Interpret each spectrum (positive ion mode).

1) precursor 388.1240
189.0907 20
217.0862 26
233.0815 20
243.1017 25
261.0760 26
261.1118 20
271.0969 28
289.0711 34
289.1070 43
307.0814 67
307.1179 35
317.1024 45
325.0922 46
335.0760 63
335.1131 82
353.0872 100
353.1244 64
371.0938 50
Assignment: Likely formula C16H18O10 ([M+NH4]+, ion C16H22NO10+). RT = 1.5 min.
Peak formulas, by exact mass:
- 353.0872 = C16H17O9+ loss of H2O + NH3
- 335.0760 = C16H15O8+ loss of 2 H2O + NH3
- 325.0922 = C15H17O8+ loss of CH5NO2
- 307.0814 = C15H15O7+ loss of CH7NO3
- 289.0711 = C15H13O6+ loss of CH9NO4
- 261.1118 = C15H17O4+
- 261.0760 = C14H13O5+
- 243.1017 = C15H15O3+
- 233.0815 = C13H13O4+
- 217.0862 = C13H13O3+
- 189.0907 = C12H13O2+

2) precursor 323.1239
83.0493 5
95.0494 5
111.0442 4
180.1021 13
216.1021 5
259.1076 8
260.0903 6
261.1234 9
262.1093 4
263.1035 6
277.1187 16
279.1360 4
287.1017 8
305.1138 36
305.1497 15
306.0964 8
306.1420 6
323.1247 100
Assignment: Composition C15H19N2O6+; not identified further. RT = 1.5 min.
Peak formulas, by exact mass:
- 323.1247 = C15H19N2O6+ (precursor)
- 305.1138 = C15H17N2O5+ loss of H2O
- 277.1187 = C14H17N2O4+ loss of CH2O2
- 263.1035 = C13H15N2O4+ loss of C2H4O2
- 261.1234 = C14H17N2O3+ loss of CH2O3
- 259.1076 = C14H15N2O3+ loss of CH2O2 + H2O
- 216.1021 = C13H14NO2+
- 180.1021 = C10H14NO2+
- 111.0442 = C6H7O2+
- 95.0494 = C6H7O+
- 83.0493 = C5H7O+

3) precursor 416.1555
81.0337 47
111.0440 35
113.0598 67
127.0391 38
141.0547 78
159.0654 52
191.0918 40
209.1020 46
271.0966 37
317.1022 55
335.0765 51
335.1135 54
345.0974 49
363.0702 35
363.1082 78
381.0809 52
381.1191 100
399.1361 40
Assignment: Likely formula C18H22O10 ([M+NH4]+, ion C18H26NO10+). RT = 1.5 min.
Peak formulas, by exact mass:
- 381.1191 = C18H21O9+ loss of H2O + NH3
- 363.1082 = C18H19O8+ loss of 2 H2O + NH3
- 345.0974 = C18H17O7+ loss of H9NO3
- 335.1135 = C17H19O7+ loss of CH7NO3
- 335.0765 = C16H15O8+ loss of C2H11NO2
- 317.1022 = C17H17O6+ loss of CH9NO4
- 271.0966 = C16H15O4+
- 209.1020 = C8H17O6+
- 191.0918 = C8H15O5+
- 159.0654 = C7H11O4+
- 141.0547 = C7H9O3+
- 127.0391 = C6H7O3+
- 113.0598 = C6H9O2+
- 111.0440 = C6H7O2+
- 81.0337 = C5H5O+

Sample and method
Source given for the study: environmental samples
Mass spectrometer: Q Exactive
Study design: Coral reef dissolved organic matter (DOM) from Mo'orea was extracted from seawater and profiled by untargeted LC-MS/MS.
Material: seawater DOM (PPL extract)
Method: Q Exactive LC-MS/MS, PPL extract
Setting: coral reef, Mo'orea
Dataset: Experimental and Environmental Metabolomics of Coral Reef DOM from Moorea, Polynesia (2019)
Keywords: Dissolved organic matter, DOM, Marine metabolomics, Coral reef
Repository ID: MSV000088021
